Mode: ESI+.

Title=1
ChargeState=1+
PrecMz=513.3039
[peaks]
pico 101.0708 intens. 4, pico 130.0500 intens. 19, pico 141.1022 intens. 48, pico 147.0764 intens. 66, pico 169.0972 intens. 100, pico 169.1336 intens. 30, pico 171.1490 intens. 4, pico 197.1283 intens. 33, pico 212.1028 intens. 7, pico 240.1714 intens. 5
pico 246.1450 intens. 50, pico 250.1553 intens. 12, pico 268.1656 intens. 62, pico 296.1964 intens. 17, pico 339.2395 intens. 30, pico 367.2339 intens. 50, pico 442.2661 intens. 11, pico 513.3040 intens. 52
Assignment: Likely formula C23H40N6O7 ([M+H]+, ion C23H41N6O7+). Class: Polypeptides. Estimated probability 0.99. RT = 143 s.
Annotated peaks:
- 101.0708 C4H9N2O+
- 130.0500 C5H8NO3+
- 141.1022 C7H13N2O+
- 147.0764 C5H11N2O3+
- 169.0972 C8H13N2O2+
- 169.1336 C9H17N2O+
- 171.1490 C9H19N2O+
- 197.1283 C10H17N2O2+
- 212.1028 C9H14N3O3+
- 240.1714 C12H22N3O2+
- 246.1450 C10H20N3O4+
- 250.1553 C13H20N3O2+
- 268.1656 C13H22N3O3+
- 296.1964 C15H26N3O3+
- 339.2395 C17H31N4O3+
- 367.2339 C18H31N4O4+
- 442.2661 C20H36N5O6+ (C3H5NO lost)
- 513.3040 C23H41N6O7+ (precursor)
Candidates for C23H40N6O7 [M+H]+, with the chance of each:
- CC(N)C(=O)N1CCCC1C(=O)NC(C(=O)NC(C(=O)NC(CCC(N)=O)C(=O)O)C(C)C)C(C)C (in silico) (18%)
- other (82%)

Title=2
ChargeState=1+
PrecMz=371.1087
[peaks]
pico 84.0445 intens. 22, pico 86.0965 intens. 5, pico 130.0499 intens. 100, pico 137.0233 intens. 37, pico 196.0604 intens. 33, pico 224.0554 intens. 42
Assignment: Likely formula C15H18N2O9 ([M+H]+, ion C15H19N2O9+). Class: Carboxylic acids and derivatives. Estimated probability 0.98. RT = 171 s.
Annotated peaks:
- 84.0445 C4H6NO+
- 86.0965 C5H12N+
- 130.0499 C5H8NO3+
- 137.0233 C7H5O3+
- 196.0604 C9H10NO4+
- 224.0554 C10H10NO5+
Candidates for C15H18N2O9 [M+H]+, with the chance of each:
- O=C(O)CCC(NC(=O)C(CO)NC(=O)c1cccc(O)c1O)C(=O)O (in silico) (19%)
- other (81%)

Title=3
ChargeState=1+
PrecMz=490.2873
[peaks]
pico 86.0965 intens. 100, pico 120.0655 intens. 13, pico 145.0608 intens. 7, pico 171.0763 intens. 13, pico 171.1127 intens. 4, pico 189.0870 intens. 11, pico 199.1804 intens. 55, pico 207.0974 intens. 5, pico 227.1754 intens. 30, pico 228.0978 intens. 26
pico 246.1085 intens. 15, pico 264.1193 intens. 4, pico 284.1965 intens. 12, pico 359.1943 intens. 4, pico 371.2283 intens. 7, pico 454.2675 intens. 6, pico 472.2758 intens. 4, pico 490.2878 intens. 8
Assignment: Likely formula C21H39N5O8 ([M+H]+, ion C21H40N5O8+). Class: Polypeptides. Estimated probability 1.00. RT = 170 s.
Annotated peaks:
- 86.0965 C5H12N+
- 120.0655 C4H10NO3+
- 145.0608 C5H9N2O3+
- 171.0763 C7H11N2O3+
- 171.1127 C8H15N2O2+
- 189.0870 C7H13N2O4+
- 199.1804 C11H23N2O+
- 207.0974 C7H15N2O5+
- 227.1754 C12H23N2O2+
- 228.0978 C9H14N3O4+
- 246.1085 C9H16N3O5+
- 264.1193 C9H18N3O6+
- 284.1965 C14H26N3O3+
- 371.2283 C17H31N4O5+
- 472.2758 C21H38N5O7+ (H2O lost)
- 490.2878 C21H40N5O8+ (precursor)

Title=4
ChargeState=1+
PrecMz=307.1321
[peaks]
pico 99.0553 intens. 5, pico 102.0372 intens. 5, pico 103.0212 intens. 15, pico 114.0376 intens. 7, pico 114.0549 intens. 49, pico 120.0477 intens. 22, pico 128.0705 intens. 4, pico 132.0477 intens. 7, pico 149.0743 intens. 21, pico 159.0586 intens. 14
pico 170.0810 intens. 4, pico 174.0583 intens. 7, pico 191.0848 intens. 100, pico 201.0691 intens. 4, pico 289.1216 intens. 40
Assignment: Likely formula C12H22N2O5S ([M+H]+, ion C12H23N2O5S+). Estimated probability 0.99. RT = 160 s.
Annotated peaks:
- 99.0553 C4H7N2O+
- 102.0372 C4H8NS+
- 103.0212 C4H7OS+
- 114.0376 C5H8NS+
- 114.0549 C5H8NO2+
- 120.0477 C4H10NOS+
- 128.0705 C6H10NO2+
- 132.0477 C5H10NOS+
- 149.0743 C5H13N2OS+
- 159.0586 C6H11N2OS+
- 170.0810 C8H12NO3+
- 174.0583 C7H12NO2S+
- 191.0848 C7H15N2O2S+
- 201.0691 C8H13N2O2S+
- 289.1216 C12H21N2O4S+ (H2O lost)

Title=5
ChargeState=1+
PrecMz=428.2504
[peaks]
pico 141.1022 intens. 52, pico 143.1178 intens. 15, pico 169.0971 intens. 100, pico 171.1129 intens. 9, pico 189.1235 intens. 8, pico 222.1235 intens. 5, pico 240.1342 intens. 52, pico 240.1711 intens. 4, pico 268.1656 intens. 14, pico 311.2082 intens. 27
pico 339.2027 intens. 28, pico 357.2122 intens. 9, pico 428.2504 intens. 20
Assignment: Likely formula C19H33N5O6 ([M+H]+, ion C19H34N5O6+). Class: Polypeptides. Estimated probability 0.99. RT = 122 s.
Annotated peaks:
- 141.1022 C7H13N2O+
- 143.1178 C7H15N2O+
- 169.0971 C8H13N2O2+
- 171.1129 C8H15N2O2+
- 189.1235 C8H17N2O3+
- 222.1235 C11H16N3O2+
- 240.1342 C11H18N3O3+
- 240.1711 C12H22N3O2+
- 268.1656 C13H22N3O3+
- 311.2082 C15H27N4O3+
- 339.2027 C16H27N4O4+ (C3H7NO2 lost)
- 428.2504 C19H34N5O6+ (precursor)
Candidates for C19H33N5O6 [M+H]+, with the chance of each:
- CC(N)C(=O)N1CCCC1C(=O)NC(C)C(=O)NC(C(=O)NC(C)C(=O)O)C(C)C (in silico) (22%)
- other (78%)

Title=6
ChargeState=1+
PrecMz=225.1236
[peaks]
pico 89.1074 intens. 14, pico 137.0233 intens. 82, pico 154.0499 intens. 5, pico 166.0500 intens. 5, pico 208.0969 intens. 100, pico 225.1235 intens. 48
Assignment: Likely formula C11H16N2O3 ([M+H]+, ion C11H17N2O3+). Estimated probability 1.00. RT = 97 s.
Annotated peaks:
- 89.1074 C4H13N2+
- 137.0233 C7H5O3+ (C4H12N2 lost)
- 154.0499 C7H8NO3+ (C4H9N lost)
- 166.0500 C8H8NO3+ (C3H9N lost)
- 208.0969 C11H14NO3+ (NH3 lost)
- 225.1235 C11H17N2O3+ (precursor)
Candidates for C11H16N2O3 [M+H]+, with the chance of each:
- N-(4-aminobutyl)-2,5-dihydroxybenzamide, NCCCCNC(=O)c1cc(O)ccc1O (25%)
- N-(4-aminobutyl)-2,4-dihydroxybenzamide, NCCCCNC(=O)c1ccc(O)cc1O (in silico) (5%)
- Aminochelin, NCCCCNC(=O)c1cccc(O)c1O (4%)
- other (66%)

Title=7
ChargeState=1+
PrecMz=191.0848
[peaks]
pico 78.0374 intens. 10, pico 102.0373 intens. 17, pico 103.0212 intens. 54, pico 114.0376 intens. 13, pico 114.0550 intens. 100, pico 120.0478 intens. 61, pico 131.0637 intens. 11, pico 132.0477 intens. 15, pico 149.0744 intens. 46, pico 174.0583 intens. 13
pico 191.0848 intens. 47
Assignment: Composition C7H15N2O2S+; not identified further. Estimated probability 1.00. RT = 160 s.
Annotated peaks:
- 78.0374 C2H8NS+
- 102.0373 C4H8NS+ (C3H7NO2 lost)
- 103.0212 C4H7OS+ (C3H8N2O lost)
- 114.0376 C5H8NS+ (C2H7NO2 lost)
- 114.0550 C5H8NO2+ (C2H7NS lost)
- 120.0478 C4H10NOS+ (C3H5NO lost)
- 131.0637 C5H11N2S+ (C2H4O2 lost)
- 132.0477 C5H10NOS+ (C2H5NO lost)
- 149.0744 C5H13N2OS+ (C2H2O lost)
- 174.0583 C7H12NO2S+ (NH3 lost)
- 191.0848 C7H15N2O2S+ (precursor)

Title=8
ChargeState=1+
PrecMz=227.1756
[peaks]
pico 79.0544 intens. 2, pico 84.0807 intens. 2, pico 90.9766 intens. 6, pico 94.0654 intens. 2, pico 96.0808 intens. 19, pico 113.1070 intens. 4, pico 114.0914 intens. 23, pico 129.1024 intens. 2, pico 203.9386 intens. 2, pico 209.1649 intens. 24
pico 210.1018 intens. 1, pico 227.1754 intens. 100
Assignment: Composition C12H23N2O2+; not identified further. Estimated probability 0.99. RT = 108 s.
Annotated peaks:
- 79.0544 C6H7+
- 84.0807 C5H10N+
- 94.0654 C6H8N+
- 96.0808 C6H10N+
- 113.1070 C6H13N2+
- 114.0914 C6H12NO+
- 129.1024 C6H13N2O+ (C6H10O lost)
- 209.1649 C12H21N2O+ (H2O lost)
- 227.1754 C12H23N2O2+ (precursor)

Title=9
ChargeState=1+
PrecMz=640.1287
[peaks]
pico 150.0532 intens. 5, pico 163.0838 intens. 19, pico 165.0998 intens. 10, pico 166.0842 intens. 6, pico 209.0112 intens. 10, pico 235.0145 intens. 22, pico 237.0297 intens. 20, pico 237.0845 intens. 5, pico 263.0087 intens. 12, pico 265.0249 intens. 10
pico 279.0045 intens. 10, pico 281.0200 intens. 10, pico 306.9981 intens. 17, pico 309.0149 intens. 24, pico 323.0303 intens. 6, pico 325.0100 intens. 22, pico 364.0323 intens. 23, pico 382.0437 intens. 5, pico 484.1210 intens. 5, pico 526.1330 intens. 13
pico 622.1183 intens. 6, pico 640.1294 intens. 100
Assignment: Formula C23H22FN7O14 ([M+H]+), rings plus double bonds: 16. No structure assigned. RT = 155 s.
Annotated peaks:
- 622.1183 C23H21FN7O13+ (H2O lost)
- 640.1294 C23H23FN7O14+ (precursor)

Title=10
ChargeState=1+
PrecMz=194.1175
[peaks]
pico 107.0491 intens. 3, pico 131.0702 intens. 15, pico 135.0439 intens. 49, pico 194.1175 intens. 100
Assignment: Composition C11H16NO2+; not identified further. Estimated probability 0.99. RT = 133 s.
Annotated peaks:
- 107.0491 C7H7O+ (C4H9NO lost)
- 135.0439 C8H7O2+ (C3H9N lost)
- 194.1175 C11H16NO2+ (precursor)

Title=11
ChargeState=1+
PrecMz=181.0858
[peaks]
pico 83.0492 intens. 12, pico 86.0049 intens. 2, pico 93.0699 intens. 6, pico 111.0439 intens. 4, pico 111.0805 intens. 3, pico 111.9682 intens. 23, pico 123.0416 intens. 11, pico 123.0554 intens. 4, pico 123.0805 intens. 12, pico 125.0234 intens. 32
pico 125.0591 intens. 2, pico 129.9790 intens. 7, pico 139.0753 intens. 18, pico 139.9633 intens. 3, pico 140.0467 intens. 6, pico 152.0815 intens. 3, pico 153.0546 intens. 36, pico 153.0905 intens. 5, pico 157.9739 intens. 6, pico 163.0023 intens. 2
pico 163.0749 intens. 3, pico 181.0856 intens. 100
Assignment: Composition C10H13O3+; not identified further. Estimated probability 0.98. RT = 80 s.
Annotated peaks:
- 83.0492 C5H7O+ (C5H6O2 lost)
- 93.0699 C7H9+ (C3H4O3 lost)
- 111.0439 C6H7O2+ (C4H6O lost)
- 111.0805 C7H11O+ (C3H2O2 lost)
- 123.0805 C8H11O+ (C2H2O2 lost)
- 125.0234 C6H5O3+ (C4H8 lost)
- 125.0591 C7H9O2+ (C3H4O lost)
- 139.0753 C8H11O2+ (C2H2O lost)
- 140.0467 C7H8O3+•
- 153.0546 C8H9O3+ (C2H4 lost)
- 153.0905 C9H13O2+ (CO lost)
- 163.0749 C10H11O2+ (H2O lost)
- 181.0856 C10H13O3+ (precursor)

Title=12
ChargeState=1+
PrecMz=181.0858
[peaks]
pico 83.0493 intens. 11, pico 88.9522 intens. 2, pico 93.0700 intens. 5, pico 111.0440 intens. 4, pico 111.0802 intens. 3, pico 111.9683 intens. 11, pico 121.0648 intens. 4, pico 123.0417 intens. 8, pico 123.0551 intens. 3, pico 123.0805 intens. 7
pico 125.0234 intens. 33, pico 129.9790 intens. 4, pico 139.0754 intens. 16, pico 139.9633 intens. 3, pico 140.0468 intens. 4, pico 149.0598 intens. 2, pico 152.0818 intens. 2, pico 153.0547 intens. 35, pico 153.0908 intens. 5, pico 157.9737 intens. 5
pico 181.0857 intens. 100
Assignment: Composition C10H13O3+; not identified further. Estimated probability 0.98. RT = 100 s.
Annotated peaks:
- 83.0493 C5H7O+ (C5H6O2 lost)
- 93.0700 C7H9+ (C3H4O3 lost)
- 111.0440 C6H7O2+ (C4H6O lost)
- 111.0802 C7H11O+ (C3H2O2 lost)
- 121.0648 C8H9O+ (C2H4O2 lost)
- 123.0805 C8H11O+ (C2H2O2 lost)
- 125.0234 C6H5O3+ (C4H8 lost)
- 139.0754 C8H11O2+ (C2H2O lost)
- 140.0468 C7H8O3+•
- 149.0598 C9H9O2+ (CH4O lost)
- 153.0547 C8H9O3+ (C2H4 lost)
- 153.0908 C9H13O2+ (CO lost)
- 181.0857 C10H13O3+ (precursor)

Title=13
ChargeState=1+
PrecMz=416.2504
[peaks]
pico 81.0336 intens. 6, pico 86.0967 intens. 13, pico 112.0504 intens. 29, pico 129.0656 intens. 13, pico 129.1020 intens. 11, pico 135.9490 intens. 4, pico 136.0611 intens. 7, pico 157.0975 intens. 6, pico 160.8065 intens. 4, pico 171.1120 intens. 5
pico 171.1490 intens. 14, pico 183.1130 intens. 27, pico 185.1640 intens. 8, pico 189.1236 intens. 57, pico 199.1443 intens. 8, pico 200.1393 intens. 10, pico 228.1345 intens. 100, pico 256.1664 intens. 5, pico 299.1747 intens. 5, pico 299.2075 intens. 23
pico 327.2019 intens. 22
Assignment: Likely formula C18H33N5O6 ([M+H]+, ion C18H34N5O6+). Estimated probability 0.99. RT = 139 s.
Annotated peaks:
- 81.0336 C5H5O+
- 86.0967 C5H12N+
- 112.0504 C4H6N3O+
- 129.0656 C5H9N2O2+
- 129.1020 C6H13N2O+
- 157.0975 C7H13N2O2+
- 171.1120 C8H15N2O2+
- 171.1490 C9H19N2O+
- 183.1130 C9H15N2O2+
- 185.1640 C10H21N2O+
- 189.1236 C8H17N2O3+
- 199.1443 C10H19N2O2+
- 200.1393 C9H18N3O2+
- 228.1345 C10H18N3O3+
- 256.1664 C12H22N3O3+
- 299.2075 C14H27N4O3+
- 327.2019 C15H27N4O4+ (C3H7NO2 lost)
Candidates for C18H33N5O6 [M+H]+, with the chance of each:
- CC(N)C(=O)NCC(=O)NC(C(=O)NC(C(=O)NC(C)C(=O)O)C(C)C)C(C)C (in silico) (7%)
- CC(NC(=O)C(NC(=O)C(NC(=O)C(N)CCC(N)=O)C(C)C)C(C)C)C(=O)O (in silico) (5%)
- other (88%)

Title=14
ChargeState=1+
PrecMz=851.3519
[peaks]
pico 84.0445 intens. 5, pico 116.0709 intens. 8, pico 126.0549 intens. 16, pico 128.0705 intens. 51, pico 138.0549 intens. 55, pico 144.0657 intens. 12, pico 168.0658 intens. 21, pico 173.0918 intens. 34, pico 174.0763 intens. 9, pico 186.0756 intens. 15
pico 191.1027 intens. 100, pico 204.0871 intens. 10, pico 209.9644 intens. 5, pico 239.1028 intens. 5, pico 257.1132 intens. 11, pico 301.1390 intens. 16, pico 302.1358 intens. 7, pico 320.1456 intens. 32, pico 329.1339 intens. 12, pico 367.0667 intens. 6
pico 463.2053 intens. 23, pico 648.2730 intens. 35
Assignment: Likely formula C34H54N6O19 ([M+H]+, ion C34H55N6O19+). Class: Carboxylic acids and derivatives. Estimated probability 0.95. RT = 137 s.
Annotated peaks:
- 84.0445 C4H6NO+
- 116.0709 C5H10NO2+
- 126.0549 C6H8NO2+
- 128.0705 C6H10NO2+
- 138.0549 C7H8NO2+
- 144.0657 C6H10NO3+
- 168.0658 C8H10NO3+
- 173.0918 C7H13N2O3+
- 174.0763 C7H12NO4+
- 186.0756 C8H12NO4+
- 191.1027 C7H15N2O4+
- 239.1028 C11H15N2O4+
- 257.1132 C11H17N2O5+
- 301.1390 C13H21N2O6+
- 320.1456 C12H22N3O7+
- 329.1339 C14H21N2O7+
- 648.2730 C26H42N5O14+
Candidates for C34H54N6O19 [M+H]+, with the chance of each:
- (NAG)(anNAM)-Aem, CC(=O)NC1C(OC2C3COC(O3)C(NC(C)=O)C2OC(C)C(=O)NC(C)C(=O)NC(CCC(=O)NC(CCCC(N)C(=O)O)C(=O)O)C(=O)O)OC(CO)C(O)C1O (6%)
- CC(=O)NC1C(OC2C3COC(O3)C(NC(C)=O)C2OC(C)C(=O)NC(C)C(=O)NC(CCC(=O)O)C(=O)NC(CCCC(N)C(=O)O)C(=O)O)OC(CO)C(O)C1O (5%)
- other (89%)

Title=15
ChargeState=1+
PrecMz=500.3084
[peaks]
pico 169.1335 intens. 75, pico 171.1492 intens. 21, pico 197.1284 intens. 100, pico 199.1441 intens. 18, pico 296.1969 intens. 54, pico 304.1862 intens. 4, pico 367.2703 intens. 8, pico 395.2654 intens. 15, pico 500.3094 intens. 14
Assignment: Likely formula C23H41N5O7 ([M+H]+, ion C23H42N5O7+). Estimated probability 0.98. RT = 172 s.
Annotated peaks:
- 169.1335 C9H17N2O+
- 171.1492 C9H19N2O+
- 197.1284 C10H17N2O2+
- 199.1441 C10H19N2O2+
- 296.1969 C15H26N3O3+
- 304.1862 C13H26N3O5+
- 367.2703 C19H35N4O3+
- 395.2654 C20H35N4O4+
- 500.3094 C23H42N5O7+ (precursor)
Candidates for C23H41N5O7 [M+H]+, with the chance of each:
- CC(C)C(NC(=O)C1CCCN1)C(=O)NC(C(=O)NC(C(=O)NC(CO)C(=O)O)C(C)C)C(C)C (in silico) (16%)
- other (84%)

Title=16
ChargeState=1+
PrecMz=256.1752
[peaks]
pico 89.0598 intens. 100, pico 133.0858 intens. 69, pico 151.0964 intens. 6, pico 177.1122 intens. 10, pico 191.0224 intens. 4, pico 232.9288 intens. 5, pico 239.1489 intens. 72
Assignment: Best structure, with high confidence: pentaethylene glycol, OCCOCCOCCOCCOCCO (C10H22O6, [M+NH4]+). Class: Organooxygen compounds. Estimated probability 0.90. RT = 133 s.
Annotated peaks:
- 89.0598 C4H9O2+ (piece *CCOCCO)
- 133.0858 C6H13O3+ (piece *CCOCCOCCO)
- 151.0964 C6H15O4+ (piece *OCCOCCOCCO)
- 177.1122 C8H17O4+ (piece *CCOCCOCCOCCO)
- 239.1489 C10H23O6+ (NH3 lost)
Candidates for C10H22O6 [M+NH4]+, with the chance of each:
- pentaethylene glycol, OCCOCCOCCOCCOCCO (90%)
- other (10%)

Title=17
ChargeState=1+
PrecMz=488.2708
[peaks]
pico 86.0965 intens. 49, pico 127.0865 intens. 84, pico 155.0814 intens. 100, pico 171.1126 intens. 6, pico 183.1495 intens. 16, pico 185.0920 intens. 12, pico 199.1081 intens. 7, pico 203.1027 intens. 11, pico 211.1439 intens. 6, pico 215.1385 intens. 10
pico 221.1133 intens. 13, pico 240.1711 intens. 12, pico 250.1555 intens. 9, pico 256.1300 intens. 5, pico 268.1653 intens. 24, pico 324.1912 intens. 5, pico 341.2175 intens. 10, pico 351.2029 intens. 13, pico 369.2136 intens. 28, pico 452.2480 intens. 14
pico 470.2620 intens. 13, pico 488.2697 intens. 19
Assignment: Likely formula C21H37N5O8 ([M+H]+, ion C21H38N5O8+). Class: Polypeptides. Estimated probability 0.97. RT = 166 s.
Annotated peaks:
- 86.0965 C5H12N+
- 127.0865 C6H11N2O+
- 155.0814 C7H11N2O2+
- 171.1126 C8H15N2O2+
- 183.1495 C10H19N2O+
- 185.0920 C8H13N2O3+
- 199.1081 C9H15N2O3+
- 203.1027 C8H15N2O4+
- 211.1439 C11H19N2O2+
- 215.1385 C10H19N2O3+
- 221.1133 C8H17N2O5+
- 240.1711 C12H22N3O2+
- 250.1555 C13H20N3O2+
- 256.1300 C11H18N3O4+
- 268.1653 C13H22N3O3+
- 324.1912 C16H26N3O4+
- 351.2029 C17H27N4O4+
- 369.2136 C17H29N4O5+
- 470.2620 C21H36N5O7+ (H2O lost)
- 488.2697 C21H38N5O8+ (precursor)
Candidates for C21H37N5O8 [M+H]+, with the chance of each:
- CC(C)CC(NC(=O)C1CCCN1C(=O)CN)C(=O)NC(C(=O)NC(C(=O)O)C(C)O)C(C)O (in silico) (10%)
- other (90%)

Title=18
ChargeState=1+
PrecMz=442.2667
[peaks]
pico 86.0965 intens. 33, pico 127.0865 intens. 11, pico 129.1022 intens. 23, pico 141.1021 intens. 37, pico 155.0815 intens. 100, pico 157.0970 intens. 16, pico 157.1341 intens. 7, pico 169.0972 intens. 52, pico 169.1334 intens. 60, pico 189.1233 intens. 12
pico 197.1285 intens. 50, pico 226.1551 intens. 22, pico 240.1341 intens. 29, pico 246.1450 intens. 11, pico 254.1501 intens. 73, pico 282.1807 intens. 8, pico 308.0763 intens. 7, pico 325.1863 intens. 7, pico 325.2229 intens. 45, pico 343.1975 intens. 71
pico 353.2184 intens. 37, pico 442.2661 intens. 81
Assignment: Likely formula C20H35N5O6 ([M+H]+, ion C20H36N5O6+). Estimated probability 1.00. RT = 169 s.
Annotated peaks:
- 86.0965 C5H12N+
- 127.0865 C6H11N2O+
- 129.1022 C6H13N2O+
- 141.1021 C7H13N2O+
- 155.0815 C7H11N2O2+
- 157.0970 C7H13N2O2+
- 157.1341 C8H17N2O+
- 169.0972 C8H13N2O2+
- 169.1334 C9H17N2O+
- 189.1233 C8H17N2O3+
- 197.1285 C10H17N2O2+
- 226.1551 C11H20N3O2+
- 240.1341 C11H18N3O3+
- 246.1450 C10H20N3O4+
- 254.1501 C12H20N3O3+
- 282.1807 C14H24N3O3+
- 325.1863 C15H25N4O4+
- 325.2229 C16H29N4O3+
- 343.1975 C15H27N4O5+ (C5H9NO lost)
- 353.2184 C17H29N4O4+ (C3H7NO2 lost)
- 442.2661 C20H36N5O6+ (precursor)
Candidates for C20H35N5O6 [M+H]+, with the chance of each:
- CC(NC(=O)C(NC(=O)CNC(=O)C1CCCN1C(=O)C(N)C(C)C)C(C)C)C(=O)O (in silico) (16%)
- other (84%)

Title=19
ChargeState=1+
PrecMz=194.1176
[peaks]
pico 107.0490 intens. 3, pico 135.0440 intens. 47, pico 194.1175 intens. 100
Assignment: Composition C11H16NO2+; not identified further. Estimated probability 0.99. RT = 82 s.
Annotated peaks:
- 107.0490 C7H7O+ (C4H9NO lost)
- 135.0440 C8H7O2+ (C3H9N lost)
- 194.1175 C11H16NO2+ (precursor)

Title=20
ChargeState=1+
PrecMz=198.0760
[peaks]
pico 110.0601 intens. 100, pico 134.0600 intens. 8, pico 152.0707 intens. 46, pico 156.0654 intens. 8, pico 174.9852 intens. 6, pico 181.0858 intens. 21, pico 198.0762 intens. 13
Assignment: Likely formula C9H11NO4 ([M+H]+, ion C9H12NO4+). Estimated probability 0.95. RT = 124 s.
Annotated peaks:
- 110.0601 C6H8NO+ (C3H4O3 lost)
- 134.0600 C8H8NO+ (CH2O2 + H2O lost)
- 152.0707 C8H10NO2+ (CH2O2 lost)
- 156.0654 C7H10NO3+ (C2H2O lost)
- 198.0762 C9H12NO4+ (precursor)
Candidates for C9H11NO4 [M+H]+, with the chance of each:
- 2-acetamido-3-(furan-2-yl)propanoic acid, CC(=O)NC(Cc1ccco1)C(=O)O (20%)
- 3-hydroxy-2-(4-hydroxyanilino)propanoic acid, O=C(O)C(CO)Nc1ccc(O)cc1 (12%)
- dopa, NC(Cc1ccc(O)c(O)c1)C(=O)O (6%)
- other (62%)

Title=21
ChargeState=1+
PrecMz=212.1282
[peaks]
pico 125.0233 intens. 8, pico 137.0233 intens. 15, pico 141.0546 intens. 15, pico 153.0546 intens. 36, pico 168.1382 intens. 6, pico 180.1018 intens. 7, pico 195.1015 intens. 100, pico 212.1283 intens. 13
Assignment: Composition C11H18NO3+; not identified further. Estimated probability 1.00. RT = 151 s.
Annotated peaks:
- 125.0233 C6H5O3+ (C5H13N lost)
- 141.0546 C7H9O3+ (C4H9N lost)
- 153.0546 C8H9O3+ (C3H9N lost)
- 168.1382 C10H18NO+ (CO2 lost)
- 180.1018 C10H14NO2+ (CH4O lost)
- 195.1015 C11H15O3+ (NH3 lost)
- 212.1283 C11H18NO3+ (precursor)

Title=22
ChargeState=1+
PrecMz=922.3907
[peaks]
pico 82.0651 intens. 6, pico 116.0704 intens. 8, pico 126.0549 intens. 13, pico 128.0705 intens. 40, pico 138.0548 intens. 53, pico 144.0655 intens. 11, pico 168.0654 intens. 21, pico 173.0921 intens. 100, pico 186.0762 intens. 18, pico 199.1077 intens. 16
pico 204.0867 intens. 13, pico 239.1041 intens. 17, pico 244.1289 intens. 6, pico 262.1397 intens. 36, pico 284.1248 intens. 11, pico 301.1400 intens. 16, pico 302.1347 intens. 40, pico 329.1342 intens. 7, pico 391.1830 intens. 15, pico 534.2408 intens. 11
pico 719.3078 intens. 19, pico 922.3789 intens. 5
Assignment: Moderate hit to (NAG)(anNAM)-AemA, N(C(C)=O)C1C2OCC(O2)C(OC2OC(CO)C(O)C(O)C2NC(C)=O)C1OC(C)C(=O)NC(C)C(=O)NC(CCC(=O)NC(CCCC(N)C(=O)O)C(=O)NC(C)C(=O)O)C(=O)O; C37H59N7O20 as [M+H]+. The formula is firmer than the structure. Class: Carboxylic acids and derivatives. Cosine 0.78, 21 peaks. RT = 155 s.
Annotated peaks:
- 116.0704 C5H10NO2+
- 126.0549 C6H8NO2+
- 128.0705 C6H10NO2+
- 138.0548 C7H8NO2+
- 144.0655 C6H10NO3+
- 168.0654 C8H10NO3+
- 173.0921 C7H13N2O3+
- 186.0762 C8H12NO4+
- 199.1077 C9H15N2O3+
- 204.0867 C8H14NO5+
- 239.1041 C12H11N6+
- 244.1289 C10H18N3O4+
- 262.1397 C10H20N3O5+
- 302.1347 C12H20N3O6+
- 329.1342 C14H21N2O7+
- 391.1830 C15H27N4O8+
- 922.3789 C37H60N7O20+ (precursor)

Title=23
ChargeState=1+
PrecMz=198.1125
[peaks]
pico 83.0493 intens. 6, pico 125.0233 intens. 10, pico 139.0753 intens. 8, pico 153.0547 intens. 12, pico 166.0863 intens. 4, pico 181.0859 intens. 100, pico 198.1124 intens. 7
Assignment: Composition C10H16NO3+; not identified further. Estimated probability 1.00. RT = 94 s.
Annotated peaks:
- 83.0493 C5H7O+
- 125.0233 C6H5O3+ (C4H11N lost)
- 139.0753 C8H11O2+ (C2H5NO lost)
- 153.0547 C8H9O3+ (C2H7N lost)
- 166.0863 C9H12NO2+ (CH4O lost)
- 181.0859 C10H13O3+ (NH3 lost)
- 198.1124 C10H16NO3+ (precursor)

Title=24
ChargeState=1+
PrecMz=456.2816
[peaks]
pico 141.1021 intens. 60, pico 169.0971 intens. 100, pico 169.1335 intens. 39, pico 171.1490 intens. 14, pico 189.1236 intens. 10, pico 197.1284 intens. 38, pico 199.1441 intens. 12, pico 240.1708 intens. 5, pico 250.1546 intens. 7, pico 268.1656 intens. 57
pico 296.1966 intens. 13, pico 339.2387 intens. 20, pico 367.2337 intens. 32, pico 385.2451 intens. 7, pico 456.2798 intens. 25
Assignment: Likely formula C21H37N5O6 ([M+H]+, ion C21H38N5O6+). Class: Polypeptides. Estimated probability 0.99. RT = 163 s.
Annotated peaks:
- 141.1021 C7H13N2O+
- 169.0971 C8H13N2O2+
- 169.1335 C9H17N2O+
- 171.1490 C9H19N2O+
- 189.1236 C8H17N2O3+
- 197.1284 C10H17N2O2+
- 199.1441 C10H19N2O2+
- 240.1708 C12H22N3O2+
- 250.1546 C13H20N3O2+
- 268.1656 C13H22N3O3+
- 296.1966 C15H26N3O3+
- 339.2387 C17H31N4O3+
- 367.2337 C18H31N4O4+ (C3H7NO2 lost)
- 385.2451 C18H33N4O5+ (C3H5NO lost)
- 456.2798 C21H38N5O6+ (precursor)
Candidates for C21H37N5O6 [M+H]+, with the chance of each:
- CC(N)C(=O)N1CCCC1C(=O)NC(C(=O)NC(C(=O)NC(C)C(=O)O)C(C)C)C(C)C (in silico) (22%)
- other (78%)

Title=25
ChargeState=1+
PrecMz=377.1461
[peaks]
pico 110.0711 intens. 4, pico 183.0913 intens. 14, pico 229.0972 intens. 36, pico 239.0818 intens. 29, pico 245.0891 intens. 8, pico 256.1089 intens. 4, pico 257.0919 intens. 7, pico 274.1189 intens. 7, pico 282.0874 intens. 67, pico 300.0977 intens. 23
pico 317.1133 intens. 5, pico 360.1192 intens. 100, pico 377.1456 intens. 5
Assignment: Composition C17H21N4O6+; not identified further. Class: Indoles and derivatives. Estimated probability 1.00. RT = 142 s.
Annotated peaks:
- 110.0711 C5H8N3+
- 183.0913 C12H11N2+
- 229.0972 C13H13N2O2+
- 239.0818 C14H11N2O2+
- 256.1089 C14H14N3O2+
- 257.0919 C14H13N2O3+
- 274.1189 C14H16N3O3+
- 282.0874 C15H12N3O3+ (C2H9NO3 lost)
- 300.0977 C15H14N3O4+ (C2H7NO2 lost)
- 317.1133 C16H17N2O5+ (CH4N2O lost)
- 360.1192 C17H18N3O6+ (NH3 lost)
- 377.1456 C17H21N4O6+ (precursor)

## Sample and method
Source: Escherichia coli
Acquired on: Q Exactive
Preparation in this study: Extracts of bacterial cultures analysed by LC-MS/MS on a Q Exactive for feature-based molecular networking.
Sample: strain: Nissle
Title: LC-MS viewer Example Data E. coli Nissel
Keywords: LC-MS viewer, Feature-based Molecular Networking, Metabolomics, Test Data, KO Mutant, E. coli Nissel
